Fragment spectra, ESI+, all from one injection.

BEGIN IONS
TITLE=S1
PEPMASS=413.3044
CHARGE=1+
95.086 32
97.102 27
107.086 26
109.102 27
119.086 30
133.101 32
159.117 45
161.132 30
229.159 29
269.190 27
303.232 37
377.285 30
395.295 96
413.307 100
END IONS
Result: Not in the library, but it fragments like Elemonic acid (CC(C)=CCCC(C(=O)O)C1CCC2(C)C3=C(CCC12C)C1(C)CCC(=O)C(C)(C)C1CC3) offset by -42.0470 = -C3H6. That gives C27H40O3 ([M+H]+). Treat the relationship as a lead only. Eluted at 5.9 min.
Annotated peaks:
  413.307: C27H41O3+ (precursor)
  395.295: C27H39O2+
  377.285: C27H37O+
  269.190: C19H25O+
  229.159: C16H21O+
  161.132: C12H17+
  159.117: C12H15+
  133.101: C10H13+
  119.086: C9H11+
  109.102: C8H13+
  107.086: C8H11+
  95.086: C7H11+

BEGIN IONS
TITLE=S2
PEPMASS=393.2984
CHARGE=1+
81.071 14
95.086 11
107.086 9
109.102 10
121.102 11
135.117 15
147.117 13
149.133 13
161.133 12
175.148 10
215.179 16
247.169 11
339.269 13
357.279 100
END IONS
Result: [M+H]+, C24H40O4, CC(CCC(=O)O)C1CCC2C3C(O)CC4CC(O)CCC4(C)C3CCC12C, ChenoDeoxyCholic acid [level 2]. Eluted at 5.7 min.
Annotated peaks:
  357.279: C24H37O2+
  339.269: C24H35O+
  247.169: C16H23O2+
  215.179: C16H23+
  175.148: C13H19+
  161.133: C12H17+
  149.133: C11H17+
  147.117: C11H15+
  135.117: C10H15+
  121.102: C9H13+
  109.102: C8H13+
  107.086: C8H11+
  95.086: C7H11+
  81.071: C6H9+

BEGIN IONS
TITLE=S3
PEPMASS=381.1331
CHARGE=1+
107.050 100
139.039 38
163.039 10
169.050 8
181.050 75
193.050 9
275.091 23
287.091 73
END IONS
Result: Composition C22H21O6+; not identified further. Class: Diarylheptanoids. Eluted at 5.4 min.
Annotated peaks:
  287.091: C16H15O5+
  275.091: C15H15O5+
  193.050: C10H9O4+
  181.050: C9H9O4+
  169.050: C8H9O4+
  163.039: C9H7O3+
  139.039: C7H7O3+
  107.050: C7H7O+

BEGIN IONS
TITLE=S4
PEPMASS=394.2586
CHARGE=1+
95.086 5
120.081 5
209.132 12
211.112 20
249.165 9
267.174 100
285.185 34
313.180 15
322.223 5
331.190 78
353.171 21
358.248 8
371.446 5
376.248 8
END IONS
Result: Composition C22H36NO5+; not identified further. Class: Prenol lipids. Eluted at 4.4 min.
Annotated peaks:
  376.248: C22H34NO4+
  331.190: C20H27O4+
  313.180: C20H25O3+
  285.185: C19H25O2+
  267.174: C19H23O+
  249.165: C19H21+
  211.112: C15H15O+
  95.086: C7H11+

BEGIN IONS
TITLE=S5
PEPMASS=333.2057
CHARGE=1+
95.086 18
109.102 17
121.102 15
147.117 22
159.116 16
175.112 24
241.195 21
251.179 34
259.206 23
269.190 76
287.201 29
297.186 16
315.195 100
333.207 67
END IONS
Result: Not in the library, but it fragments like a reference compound (C=CC1(C)CC(O)C2(CCC3C(C)(C(=O)O)CCCC3(C)C2=O)C1) offset by -2.0157 = -H2. Ion C20H29O4+, neutral C20H28O4. Treat the relationship as a lead only. Eluted at 4.2 min.
Annotated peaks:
  333.207: C20H29O4+ (precursor)
  315.195: C20H27O3+
  297.186: C20H25O2+
  287.201: C19H27O2+
  269.190: C19H25O+
  251.179: C19H23+
  241.195: C18H25+
  159.116: C12H15+
  147.117: C11H15+
  121.102: C9H13+
  109.102: C8H13+

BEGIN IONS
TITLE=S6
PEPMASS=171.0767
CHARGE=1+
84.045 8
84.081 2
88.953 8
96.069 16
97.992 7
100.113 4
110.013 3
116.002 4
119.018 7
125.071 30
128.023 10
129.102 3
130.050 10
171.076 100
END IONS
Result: Composition C7H11N2O3+; not identified further. Class: Azoles. Eluted at 0.4 min.
Annotated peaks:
  171.076: C7H11N2O3+ (precursor)
  130.050: C5H8NO3+
  125.071: C6H9N2O+
  84.081: C5H10N+
  84.045: C4H6NO+

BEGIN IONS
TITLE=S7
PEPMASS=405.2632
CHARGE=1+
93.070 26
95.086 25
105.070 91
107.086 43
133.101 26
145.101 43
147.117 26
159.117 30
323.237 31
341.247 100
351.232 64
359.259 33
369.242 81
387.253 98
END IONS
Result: Level 3: related to the [M+H-H2O]+ ion of cholic acid, CC(CCC(=O)O)C1CCC2C3C(O)CC4CC(O)CCC4(C)C3CC(O)C12C, with +O -H2 (+13.9793 Da). That gives C24H37O5+. The scaffold is a hypothesis. Eluted at 5.0 min.
Annotated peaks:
  387.253: C24H35O4+
  369.242: C24H33O3+
  351.232: C24H31O2+
  323.237: C23H31O+
  159.117: C12H15+
  147.117: C11H15+
  145.101: C11H13+
  133.101: C10H13+
  107.086: C8H11+
  105.070: C8H9+
  95.086: C7H11+
  93.070: C7H9+

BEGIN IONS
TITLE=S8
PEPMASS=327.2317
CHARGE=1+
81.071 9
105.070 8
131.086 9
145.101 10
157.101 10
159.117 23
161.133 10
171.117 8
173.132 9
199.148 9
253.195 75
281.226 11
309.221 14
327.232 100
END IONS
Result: Composition C22H31O2+; not identified further. Eluted at 4.4 min.
Annotated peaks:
  327.232: C22H31O2+ (precursor)
  309.221: C22H29O+
  253.195: C19H25+
  199.148: C15H19+
  173.132: C13H17+
  171.117: C13H15+
  161.133: C12H17+
  159.117: C12H15+
  157.101: C12H13+
  145.101: C11H13+
  131.086: C10H11+
  105.070: C8H9+
  81.071: C6H9+

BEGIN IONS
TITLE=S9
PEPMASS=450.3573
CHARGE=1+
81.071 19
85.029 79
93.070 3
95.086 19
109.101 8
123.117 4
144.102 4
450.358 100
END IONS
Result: Composition C27H48NO4+; not identified further. Class: Fatty Acyls. Eluted at 5.7 min.
Annotated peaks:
  450.358: C27H48NO4+ (precursor)
  144.102: C7H14NO2+
  123.117: C9H15+
  109.101: C8H13+
  95.086: C7H11+
  93.070: C7H9+
  85.029: C4H5O2+
  81.071: C6H9+

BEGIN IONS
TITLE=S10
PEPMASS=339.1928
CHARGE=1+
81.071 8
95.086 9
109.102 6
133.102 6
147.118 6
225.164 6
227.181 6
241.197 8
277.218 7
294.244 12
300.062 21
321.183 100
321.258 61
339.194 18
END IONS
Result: C20H28NaO3+; most likely C20H28O3 as [M+Na]+. No structure assigned. Eluted at 5.9 min.
Annotated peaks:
  339.194: C20H28NaO3+ (precursor)
  321.183: C20H26NaO2+
  225.164: C17H21+
  147.118: C11H15+
  133.102: C10H13+
  109.102: C8H13+
  95.086: C7H11+
  81.071: C6H9+
Chance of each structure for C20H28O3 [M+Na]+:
  CC(C)(O)c1ccc2c(c1)CCC1C(C)(C(=O)O)CCCC21C (10%)
  CC(C)c1ccc2c(c1)C(O)CC1C(C)(C(=O)O)CCCC21C (5%)
  not listed (85%)

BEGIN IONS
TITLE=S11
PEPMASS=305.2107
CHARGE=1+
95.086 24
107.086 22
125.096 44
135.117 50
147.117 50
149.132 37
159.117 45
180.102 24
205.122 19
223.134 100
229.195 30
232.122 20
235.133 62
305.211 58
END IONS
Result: Composition C19H29O3+; not identified further. Eluted at 5.2 min.
Annotated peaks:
  305.211: C19H29O3+ (precursor)
  235.133: C14H19O3+
  229.195: C17H25+
  223.134: C13H19O3+
  205.122: C13H17O2+
  159.117: C12H15+
  149.132: C11H17+
  147.117: C11H15+
  135.117: C10H15+
  125.096: C8H13O+
  107.086: C8H11+
  95.086: C7H11+

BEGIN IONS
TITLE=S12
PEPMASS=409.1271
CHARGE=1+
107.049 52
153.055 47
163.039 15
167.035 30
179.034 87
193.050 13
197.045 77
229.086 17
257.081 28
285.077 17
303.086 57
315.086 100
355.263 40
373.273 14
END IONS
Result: C23H21O7+; most likely C23H20O7 as [M+H]+. No structure assigned. Class: Diarylheptanoids. Eluted at 5.2 min.
Annotated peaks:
  315.086: C17H15O6+
  303.086: C16H15O6+
  285.077: C16H13O5+
  257.081: C15H13O4+
  229.086: C14H13O3+
  197.045: C9H9O5+
  193.050: C10H9O4+
  179.034: C9H7O4+
  167.035: C8H7O4+
  163.039: C9H7O3+
  153.055: C8H9O3+
  107.049: C7H7O+

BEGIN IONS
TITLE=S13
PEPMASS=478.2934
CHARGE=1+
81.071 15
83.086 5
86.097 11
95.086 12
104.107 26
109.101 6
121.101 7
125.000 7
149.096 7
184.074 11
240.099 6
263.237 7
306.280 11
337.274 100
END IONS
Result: Composition C23H45NO7P+; not identified further. Class: Glycerophospholipids. Eluted at 5.8 min.
Annotated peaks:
  337.274: C21H37O3+
  306.280: C20H36NO+
  263.237: C18H31O+
  240.099: C8H19NO5P+
  184.074: C5H15NO4P+
  149.096: C10H13O+
  125.000: C2H6O4P+
  121.101: C9H13+
  109.101: C8H13+
  104.107: C5H14NO+
  95.086: C7H11+
  86.097: C5H12N+
  83.086: C6H11+
  81.071: C6H9+

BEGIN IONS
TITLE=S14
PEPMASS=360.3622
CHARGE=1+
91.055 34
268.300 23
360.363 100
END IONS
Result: Cetalkonium, CCCCCCCCCCCCCCCC[N+](C)(C)Cc1ccccc1 or a close isomer (C25H46N, [M]+). Class: Benzene and substituted derivatives. Eluted at 6.1 min.
Annotated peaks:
  360.363: C25H46N+ (precursor)
  268.300: C18H38N+
  91.055: C7H7+
Chance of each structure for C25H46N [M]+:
  Cetalkonium, CCCCCCCCCCCCCCCC[N+](C)(C)Cc1ccccc1 (97%)
  not listed (3%)

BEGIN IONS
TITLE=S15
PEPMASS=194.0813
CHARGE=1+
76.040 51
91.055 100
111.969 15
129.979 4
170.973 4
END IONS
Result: [M+H]+ of C10H11NO3: Phenylacetylglycine, O=C(O)CNC(=O)Cc1ccccc1. Class: Carboxylic acids and derivatives. Eluted at 0.6 min.
Annotated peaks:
  91.055: C7H7+ benzyl/tropylium
  76.040: C2H6NO2+
Chance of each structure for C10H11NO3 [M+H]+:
  Phenylacetylglycine, O=C(O)CNC(=O)Cc1ccccc1 (90%)
  not listed (10%)

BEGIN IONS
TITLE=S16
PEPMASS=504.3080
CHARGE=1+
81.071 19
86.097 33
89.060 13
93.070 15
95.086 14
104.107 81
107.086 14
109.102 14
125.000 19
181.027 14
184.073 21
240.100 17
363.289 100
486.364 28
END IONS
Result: Composition C25H47NO7P+; not identified further. Class: Glycerophospholipids. Eluted at 6.0 min.
Annotated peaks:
  363.289: C23H39O3+
  240.100: C8H19NO5P+
  184.073: C5H15NO4P+
  181.027: C5H10O5P+
  125.000: C2H6O4P+
  109.102: C8H13+
  107.086: C8H11+
  104.107: C5H14NO+
  95.086: C7H11+
  93.070: C7H9+
  86.097: C5H12N+
  81.071: C6H9+

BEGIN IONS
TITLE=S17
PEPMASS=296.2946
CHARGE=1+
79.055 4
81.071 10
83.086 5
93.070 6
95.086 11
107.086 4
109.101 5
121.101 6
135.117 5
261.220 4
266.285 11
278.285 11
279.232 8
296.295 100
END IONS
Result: Composition C19H38NO+; not identified further. Eluted at 5.4 min.
Annotated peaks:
  296.295: C19H38NO+ (precursor)
  278.285: C19H36N+
  266.285: C18H36N+
  135.117: C10H15+
  121.101: C9H13+
  109.101: C8H13+
  107.086: C8H11+
  95.086: C7H11+
  93.070: C7H9+
  83.086: C6H11+
  81.071: C6H9+
  79.055: C6H7+

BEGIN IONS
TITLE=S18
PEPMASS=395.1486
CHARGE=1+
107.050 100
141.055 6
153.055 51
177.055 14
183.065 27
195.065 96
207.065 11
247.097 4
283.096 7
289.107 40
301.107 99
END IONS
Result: Composition C23H23O6+; not identified further. Class: Diarylheptanoids. Eluted at 5.7 min.
Annotated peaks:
  301.107: C17H17O5+
  289.107: C16H17O5+
  283.096: C17H15O4+
  247.097: C14H15O4+
  207.065: C11H11O4+
  195.065: C10H11O4+
  183.065: C9H11O4+
  177.055: C10H9O3+
  153.055: C8H9O3+
  141.055: C7H9O3+
  107.050: C7H7O+

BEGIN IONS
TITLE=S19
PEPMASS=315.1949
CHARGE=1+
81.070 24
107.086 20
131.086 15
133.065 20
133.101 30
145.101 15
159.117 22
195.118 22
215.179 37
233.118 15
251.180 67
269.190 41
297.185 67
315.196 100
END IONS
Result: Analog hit: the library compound | CC1(C(=O)O)CCCC2(C)C1CCC13CC(CCC21)C1(CO)OC31 | [M+H-H2O]+ | delta -2.0157 | -H2. Ion formula C20H27O3+. The formula is firmer than the structure. Eluted at 4.1 min.
Annotated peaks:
  315.196: C20H27O3+ (precursor)
  297.185: C20H25O2+
  269.190: C19H25O+
  251.180: C19H23+
  215.179: C16H23+
  195.118: C15H15+
  159.117: C12H15+
  145.101: C11H13+
  133.101: C10H13+
  131.086: C10H11+
  107.086: C8H11+
  81.070: C6H9+

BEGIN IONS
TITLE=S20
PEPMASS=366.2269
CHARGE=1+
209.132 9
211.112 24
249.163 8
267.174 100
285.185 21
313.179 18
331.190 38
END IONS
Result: C20H32NO5+; most likely C20H28O5 as [M+NH4]+. No structure assigned. Class: Prenol lipids. Eluted at 4.3 min.
Annotated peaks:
  331.190: C20H27O4+
  313.179: C20H25O3+
  285.185: C19H25O2+
  267.174: C19H23O+
  249.163: C19H21+

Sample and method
Organism: Mus musculus
MS platform: Q Exactive
Material: feces
Time: day 96
Treatment: normal diet (control)
Method: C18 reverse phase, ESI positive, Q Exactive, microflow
Health: healthy
Extract: methanol-water (4:1)
Diet phase: returned to normal diet
Project: 09182020 Mouse diet study microflow
Tags: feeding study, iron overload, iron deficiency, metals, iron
